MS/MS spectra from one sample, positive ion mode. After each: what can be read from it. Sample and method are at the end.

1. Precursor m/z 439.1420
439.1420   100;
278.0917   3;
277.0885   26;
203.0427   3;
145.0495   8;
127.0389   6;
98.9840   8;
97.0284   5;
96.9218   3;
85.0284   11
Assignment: C15H28NaO13+; most likely C15H28O13 as [M+Na]+. No structure assigned. Estimated probability 0.90. It comes off at 0.3 min.

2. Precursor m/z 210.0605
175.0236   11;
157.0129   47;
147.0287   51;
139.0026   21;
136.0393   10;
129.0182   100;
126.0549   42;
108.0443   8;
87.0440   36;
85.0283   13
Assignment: C6H12NO7+; most likely C6H8O7 as [M+NH4]+. No structure assigned. Estimated probability 0.96. It comes off at 0.3 min.
Candidates for C6H8O7 [M+NH4]+, with the chance of each: Citric acid, O=C(O)CC(O)(CC(=O)O)C(=O)O: 0.49; 3,5,6-trihydroxy-4-oxooxane-2-carboxylic acid, O=C1C(O)C(O)OC(C(=O)O)C1O: 0.04; Glucaro-1,4-lactone, O=C1OC(C(O)C(=O)O)C(O)C1O: 0.04; 2-(dioxiran-3-ylmethyl)-2-hydroxybutanedioic acid, O=C(O)CC(O)(CC1OO1)C(=O)O: 0.03; other: 0.40

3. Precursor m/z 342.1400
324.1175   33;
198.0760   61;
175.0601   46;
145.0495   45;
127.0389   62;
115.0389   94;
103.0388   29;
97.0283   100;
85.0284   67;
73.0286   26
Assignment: Peaks explained: 198.0760 C9H12NO4+, 175.0601 C7H11O5+, 127.0389 C6H7O3+, 115.0389 C5H7O3+, 97.0283 C5H5O2+, 85.0284 C4H5O2+. The ion is C12H24NO10+. Estimated probability 0.99. It comes off at 0.4 min.

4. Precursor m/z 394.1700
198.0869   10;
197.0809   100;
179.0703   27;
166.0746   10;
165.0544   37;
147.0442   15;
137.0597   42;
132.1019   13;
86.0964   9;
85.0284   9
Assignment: Assigned ions: 197.0809 C10H13O4+, 179.0703 C10H11O3+, 165.0544 C9H9O3+, 147.0442 C9H7O2+, 137.0597 C8H9O2+, 85.0284 C4H5O2+. C16H28NO10+; most likely C16H24O10 as [M+NH4]+. No structure assigned. Estimated probability 0.99. It comes off at 0.4 min.
Candidates for C16H24O10 [M+NH4]+, with the chance of each: Guaiacylglycerol 2-glucoside, COc1cc(C(O)C(CO)OC2OC(CO)C(O)C(O)C2O)ccc1O: 0.06; COc1cc(C(O)C(O)CO)ccc1OC1OC(CO)C(O)C(O)C1O: 0.06; other: 0.88

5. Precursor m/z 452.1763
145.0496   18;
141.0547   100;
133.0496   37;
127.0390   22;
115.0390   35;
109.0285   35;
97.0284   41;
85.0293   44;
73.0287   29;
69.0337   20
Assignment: Peaks explained: 141.0547 C7H9O3+, 97.0284 C5H5O2+, 85.0293 C4H5O2+. C18H30NO12+; most likely C18H26O12 as [M+NH4]+. No structure assigned. Estimated probability 0.95. It comes off at 0.4 min.

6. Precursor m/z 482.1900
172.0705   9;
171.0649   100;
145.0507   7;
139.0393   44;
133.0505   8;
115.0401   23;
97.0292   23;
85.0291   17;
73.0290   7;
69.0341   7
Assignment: C19H32NO13+; most likely C19H28O13 as [M+NH4]+. No structure assigned. Likely class: Organooxygen compounds. Estimated probability 0.99. It comes off at 0.5 min.
Candidates for C19H28O13 [M+NH4]+, with the chance of each: COc1cc(OC2OC(COC3OCC(O)C(O)C3O)C(O)C(O)C2O)cc(OC)c1O (in silico): 0.15; COc1cc(O)cc(OC)c1OC1OC(COC2OCC(O)C(O)C2O)C(O)C(O)C1O: 0.08; other: 0.77

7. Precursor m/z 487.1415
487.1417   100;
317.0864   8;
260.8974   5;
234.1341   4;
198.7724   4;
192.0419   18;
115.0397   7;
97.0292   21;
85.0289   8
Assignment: C19H28NaO13+; most likely C19H28O13 as [M+Na]+. No structure assigned. Likely class: Organooxygen compounds. This ion alone may not settle the call. Estimated probability 0.93. It comes off at 0.5 min.

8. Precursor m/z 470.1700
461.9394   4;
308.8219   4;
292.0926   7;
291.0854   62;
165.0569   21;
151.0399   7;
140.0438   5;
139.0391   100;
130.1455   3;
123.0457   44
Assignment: The ion is C21H28NO11+. Likely class: Flavonoids. Estimated probability 1.00. It comes off at 1.0 min.

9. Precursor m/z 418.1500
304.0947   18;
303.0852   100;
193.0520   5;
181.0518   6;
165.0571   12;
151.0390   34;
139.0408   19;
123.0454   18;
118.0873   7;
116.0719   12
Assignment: Fragment formulas: 304.0947 C19H14NO3+, 303.0852 C16H15O6+, 151.0390 C8H7O3+, 123.0454 C7H7O2+, 118.0873 C5H12NO2+, 116.0719 C5H10NO2+. C21H24NO8+; most likely C21H23NO8 as [M+H]+. No structure assigned. Likely class: Flavonoids. Estimated probability 0.98. It comes off at 1.4 min.
Candidates for C21H23NO8 [M+H]+, with the chance of each: O=C(O)C1CCCN1Cc1c(O)cc(O)c2c1OC(c1ccc(O)c(O)c1)C(O)C2 (in silico): 0.17; other: 0.83

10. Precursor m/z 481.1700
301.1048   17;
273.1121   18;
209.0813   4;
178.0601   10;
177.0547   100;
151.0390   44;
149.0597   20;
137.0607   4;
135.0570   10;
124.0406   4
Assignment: Main product ions: 177.0547 C10H9O3+, 151.0390 C8H7O3+, 149.0597 C9H9O2+. C23H29O11+; most likely C23H28O11 as [M+H]+. No structure assigned. Estimated probability 0.96. It comes off at 1.8 min.

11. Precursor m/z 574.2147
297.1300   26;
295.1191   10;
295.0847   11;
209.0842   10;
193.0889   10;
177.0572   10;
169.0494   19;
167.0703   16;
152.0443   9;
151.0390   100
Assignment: Peaks explained: 297.1300 C22H17O+, 169.0494 C8H9O4+, 167.0703 C9H11O3+, 151.0390 C8H7O3+. C25H36NO14+; most likely C25H32O14 as [M+NH4]+. No structure assigned. Likely class: Tannins. Estimated probability 0.97. It comes off at 1.9 min.

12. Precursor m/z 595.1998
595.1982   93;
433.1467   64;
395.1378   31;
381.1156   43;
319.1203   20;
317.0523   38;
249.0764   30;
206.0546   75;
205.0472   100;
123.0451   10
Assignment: Peaks explained: 395.1378 C12H27O14+, 317.0523 C12H13O10+, 249.0764 C13H13O5+, 205.0472 C9H10NaO4+, 123.0451 C7H7O2+. C26H36NaO14+; most likely C26H36O14 as [M+Na]+. No structure assigned. Likely class: Lignan glycosides. Estimated probability 0.97. It comes off at 1.9 min.
Candidates for C26H36O14 [M+Na]+, with the chance of each: COc1cc(CO)cc(OC)c1OC(CO)C(O)c1cc(OC)c(OC2OC(CO)C(O)C(O)C2O)c(OC)c1 (in silico): 0.20; other: 0.80

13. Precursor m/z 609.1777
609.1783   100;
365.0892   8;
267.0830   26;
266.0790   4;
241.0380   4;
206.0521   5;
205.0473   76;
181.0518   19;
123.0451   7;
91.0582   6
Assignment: C26H34NaO15+; most likely C26H34O15 as [M+Na]+. No structure assigned. Likely class: Tannins. Estimated probability 0.92. It comes off at 2.0 min.
Candidates for C26H34O15 [M+Na]+, with the chance of each: COc1cc(C(=O)OCC2OC(OC(CO)C(O)c3cc(OC)c(O)c(OC)c3)C(O)C(O)C2O)cc(OC)c1O: 0.22; COc1cc(C(=O)OCC2OC(Oc3c(OC)cc(C(O)C(O)CO)cc3OC)C(O)C(O)C2O)cc(OC)c1O (in silico): 0.15; other: 0.63

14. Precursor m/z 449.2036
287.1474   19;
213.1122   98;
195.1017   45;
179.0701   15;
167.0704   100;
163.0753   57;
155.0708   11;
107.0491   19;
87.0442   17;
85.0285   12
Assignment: Assigned ions: 213.1122 C11H17O4+, 167.0704 C9H11O3+. C20H33O11+; most likely C20H32O11 as [M+H]+. No structure assigned. Estimated probability 0.98. It comes off at 2.0 min.
Candidates for C20H32O11 [M+H]+, with the chance of each: COc1cc(CCCO)cc(OC)c1OC(CO)COC1OC(CO)C(O)C(O)C1O (in silico): 0.08; COc1cc(OC(CO)COC2OC(CO)C(O)C(O)C2O)c(OC)cc1CCCO: 0.04; other: 0.88

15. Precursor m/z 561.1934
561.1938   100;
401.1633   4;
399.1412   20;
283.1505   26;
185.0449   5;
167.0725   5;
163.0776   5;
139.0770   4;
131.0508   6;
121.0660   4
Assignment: C26H34NaO12+; most likely C26H34O12 as [M+Na]+. No structure assigned. Estimated probability 0.95. It comes off at 2.0 min.

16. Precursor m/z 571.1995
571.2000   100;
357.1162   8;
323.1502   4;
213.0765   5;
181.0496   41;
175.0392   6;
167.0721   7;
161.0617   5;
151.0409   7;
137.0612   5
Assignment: C24H36NaO14+; most likely C24H36O14 as [M+Na]+. No structure assigned. This ion alone may not settle the call. Estimated probability 0.91. It comes off at 2.1 min.

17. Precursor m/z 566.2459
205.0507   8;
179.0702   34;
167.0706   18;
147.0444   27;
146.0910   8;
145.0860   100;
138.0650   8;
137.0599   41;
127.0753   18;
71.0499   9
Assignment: C24H40NO14+; most likely C24H36O14 as [M+NH4]+. No structure assigned. Estimated probability 0.97. It comes off at 2.1 min.

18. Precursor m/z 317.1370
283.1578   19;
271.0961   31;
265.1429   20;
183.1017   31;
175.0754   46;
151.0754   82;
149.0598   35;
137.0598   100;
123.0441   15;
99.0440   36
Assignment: Peaks explained: 151.0754 C9H11O2+, 137.0598 C8H9O2+. C18H21O5+; most likely C18H20O5 as [M+H]+. No structure assigned. Estimated probability 0.91. It comes off at 2.2 min.

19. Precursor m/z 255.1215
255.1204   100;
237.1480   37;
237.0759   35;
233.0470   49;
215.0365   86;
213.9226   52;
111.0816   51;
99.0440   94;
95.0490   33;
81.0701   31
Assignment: The ion is C13H19O5+. This ion alone may not settle the call. Estimated probability 0.95. It comes off at 2.2 min.

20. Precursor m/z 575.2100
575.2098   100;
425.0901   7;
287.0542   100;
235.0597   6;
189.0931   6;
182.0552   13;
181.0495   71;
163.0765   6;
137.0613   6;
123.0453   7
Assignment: Fragments: 181.0495 C9H9O4+, 163.0765 C10H11O2+, 123.0453 C7H7O2+. C27H36NaO12+; most likely C27H36O12 as [M+Na]+. No structure assigned. Estimated probability 0.92. It comes off at 2.3 min.
Candidates for C27H36O12 [M+Na]+, with the chance of each: Lyoniside, COc1cc(C2c3c(cc(OC)c(O)c3OC)CC(CO)C2COC2OCC(O)C(O)C2O)cc(OC)c1O: 0.09; COc1cc(C2c3c(cc(OC)c(O)c3OC)CC(CO)C2COC2OC(CO)C(O)C(O)C2O)ccc1O: 0.04; other: 0.87

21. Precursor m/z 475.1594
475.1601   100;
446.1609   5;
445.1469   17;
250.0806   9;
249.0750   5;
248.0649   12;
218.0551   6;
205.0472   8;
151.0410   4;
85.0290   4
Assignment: C22H28NaO10+; most likely C22H28O10 as [M+Na]+. No structure assigned. Estimated probability 0.93. It comes off at 2.3 min.
Candidates for C22H28O10 [M+Na]+, with the chance of each: COc1cc(C(O)C(CO)Oc2c(OC)cc(C(=O)CCO)cc2OC)cc(OC)c1O (in silico): 0.11; COc1cc(C(O)C(CO)Oc2c(OC)cc(C3OC3CO)cc2OC)cc(OC)c1O (in silico): 0.03; other: 0.86

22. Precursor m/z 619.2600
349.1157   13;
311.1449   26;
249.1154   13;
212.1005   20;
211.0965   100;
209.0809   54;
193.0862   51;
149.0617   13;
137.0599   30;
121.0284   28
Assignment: C26H44NaO15+; most likely C26H44O15 as [M+Na]+. No structure assigned. This ion alone may not settle the call. Estimated probability 0.90. It comes off at 2.4 min.

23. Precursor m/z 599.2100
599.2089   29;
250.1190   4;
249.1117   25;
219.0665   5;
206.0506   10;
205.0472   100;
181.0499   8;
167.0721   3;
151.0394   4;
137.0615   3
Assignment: C29H36NaO12+; most likely C29H36O12 as [M+Na]+. No structure assigned. Estimated probability 0.98. It comes off at 2.4 min.

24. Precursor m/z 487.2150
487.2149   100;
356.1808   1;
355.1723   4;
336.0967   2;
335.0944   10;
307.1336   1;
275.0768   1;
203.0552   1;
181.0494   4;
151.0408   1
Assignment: C21H36NaO11+; most likely C21H36O11 as [M+Na]+. No structure assigned. Estimated probability 0.98. It comes off at 2.4 min.

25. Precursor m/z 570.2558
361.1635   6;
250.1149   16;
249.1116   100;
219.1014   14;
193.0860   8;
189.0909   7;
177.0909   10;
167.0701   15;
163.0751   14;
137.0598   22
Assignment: C27H40NO12+; most likely C27H36O12 as [M+NH4]+. No structure assigned. Estimated probability 0.98. It comes off at 2.5 min.

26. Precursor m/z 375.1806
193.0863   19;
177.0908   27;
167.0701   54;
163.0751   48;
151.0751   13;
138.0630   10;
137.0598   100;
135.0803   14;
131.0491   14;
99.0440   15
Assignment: The ion is C21H27O6+. Estimated probability 1.00. It comes off at 2.5 min.
Candidates, with the chance of each: COc1cc(CC(CO)C(CO)Cc2cc(OC)c(O)c(OC)c2)ccc1O as [M+H-H2O]+: 0.18; COc1cc(CC2COCC2Cc2cc(OC)c(O)c(OC)c2)ccc1O as [M+H]+ (in silico): 0.04; other: 0.78

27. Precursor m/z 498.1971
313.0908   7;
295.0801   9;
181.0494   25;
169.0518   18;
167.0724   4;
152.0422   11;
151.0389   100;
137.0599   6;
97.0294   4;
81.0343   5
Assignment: Peaks explained: 295.0801 C14H15O7+, 181.0494 C9H9O4+, 151.0389 C8H7O3+. C23H32NO11+; most likely C23H28O11 as [M+NH4]+. No structure assigned. Estimated probability 0.96. It comes off at 2.6 min.

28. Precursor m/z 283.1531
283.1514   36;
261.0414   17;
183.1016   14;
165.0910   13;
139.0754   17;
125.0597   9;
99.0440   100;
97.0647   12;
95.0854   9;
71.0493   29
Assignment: The ion is C15H23O5+. Estimated probability 0.99. It comes off at 2.6 min.
Candidates for C15H22O5 [M+H]+, with the chance of each: 2,5,8,11,14-Pentadecanepentone, CC(=O)CCC(=O)CCC(=O)CCC(=O)CCC(C)=O: 0.13; 4,4-bis(2-oxopropyl)nonane-2,5,8-trione, CC(=O)CCC(=O)C(CC(C)=O)(CC(C)=O)CC(C)=O: 0.07; other: 0.80

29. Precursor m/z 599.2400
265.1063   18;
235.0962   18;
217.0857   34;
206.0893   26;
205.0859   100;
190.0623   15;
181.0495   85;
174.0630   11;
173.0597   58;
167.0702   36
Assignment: C28H39O14+; most likely C28H38O14 as [M+H]+. No structure assigned. Estimated probability 0.98. It comes off at 2.6 min.

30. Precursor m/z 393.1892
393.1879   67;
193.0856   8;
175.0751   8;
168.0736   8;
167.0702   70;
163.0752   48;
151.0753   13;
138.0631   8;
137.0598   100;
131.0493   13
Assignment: C21H29O7+; most likely C21H28O7 as [M+H]+. No structure assigned. Likely class: Dibenzylbutane lignans. Estimated probability 0.99. It comes off at 2.6 min.
Candidates for C21H28O7 [M+H]+, with the chance of each: COc1cc(CC(CO)C(CO)Cc2cc(OC)c(O)c(OC)c2)ccc1O: 0.44; other: 0.56

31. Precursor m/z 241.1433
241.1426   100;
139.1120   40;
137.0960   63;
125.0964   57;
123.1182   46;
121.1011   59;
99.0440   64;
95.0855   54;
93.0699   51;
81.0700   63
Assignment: The ion is C13H21O4+. Estimated probability 0.93. It comes off at 2.9 min.

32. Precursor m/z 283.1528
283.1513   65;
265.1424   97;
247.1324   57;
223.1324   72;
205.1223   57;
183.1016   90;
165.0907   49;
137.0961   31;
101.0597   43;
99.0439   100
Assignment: The ion is C15H23O5+. Estimated probability 1.00. It comes off at 3.0 min.

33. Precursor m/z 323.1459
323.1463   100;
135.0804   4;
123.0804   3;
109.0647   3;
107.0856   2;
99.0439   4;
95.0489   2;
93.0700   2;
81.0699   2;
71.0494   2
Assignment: The ion is C15H24NaO6+. This ion alone may not settle the call. Estimated probability 0.94. It comes off at 3.0 min.

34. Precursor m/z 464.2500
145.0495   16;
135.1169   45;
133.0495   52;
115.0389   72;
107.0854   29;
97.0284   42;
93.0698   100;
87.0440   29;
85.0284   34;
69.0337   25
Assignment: C21H38NO10+; most likely C21H34O10 as [M+NH4]+. No structure assigned. Likely class: Prenol lipids. Estimated probability 0.99. It comes off at 3.0 min.

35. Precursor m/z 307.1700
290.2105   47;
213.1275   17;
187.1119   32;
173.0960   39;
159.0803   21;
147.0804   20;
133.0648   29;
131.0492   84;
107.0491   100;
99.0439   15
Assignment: Fragments: 131.0492 C9H7O+, 107.0491 C7H7O+. The ion is C21H23O2+. Estimated probability 0.98. It comes off at 3.2 min.

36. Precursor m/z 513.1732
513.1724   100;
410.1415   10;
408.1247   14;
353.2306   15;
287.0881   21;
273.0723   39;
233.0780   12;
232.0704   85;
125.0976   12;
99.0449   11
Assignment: C25H30NaO10+; most likely C25H30O10 as [M+Na]+. No structure assigned. Estimated probability 0.93. It comes off at 3.2 min.

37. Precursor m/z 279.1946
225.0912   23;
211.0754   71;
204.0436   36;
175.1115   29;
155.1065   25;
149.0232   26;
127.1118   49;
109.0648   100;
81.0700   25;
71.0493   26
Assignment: The ion is C17H27O3+. Estimated probability 0.98. It comes off at 3.2 min.

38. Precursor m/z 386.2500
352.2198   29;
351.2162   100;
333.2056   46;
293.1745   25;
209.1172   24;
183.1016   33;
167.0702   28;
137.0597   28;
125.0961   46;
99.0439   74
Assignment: C20H36NO6+; most likely C20H32O6 as [M+NH4]+. No structure assigned. Estimated probability 0.92. It comes off at 3.6 min.

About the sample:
Organism: Homo sapiens
MS platform: Q Exactive
Preparation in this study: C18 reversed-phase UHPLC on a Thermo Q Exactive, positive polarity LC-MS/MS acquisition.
Method: C18 RP-UHPLC, positive mode, Q Exactive
Material: feces
Dataset: ONR HumanStudy
Repository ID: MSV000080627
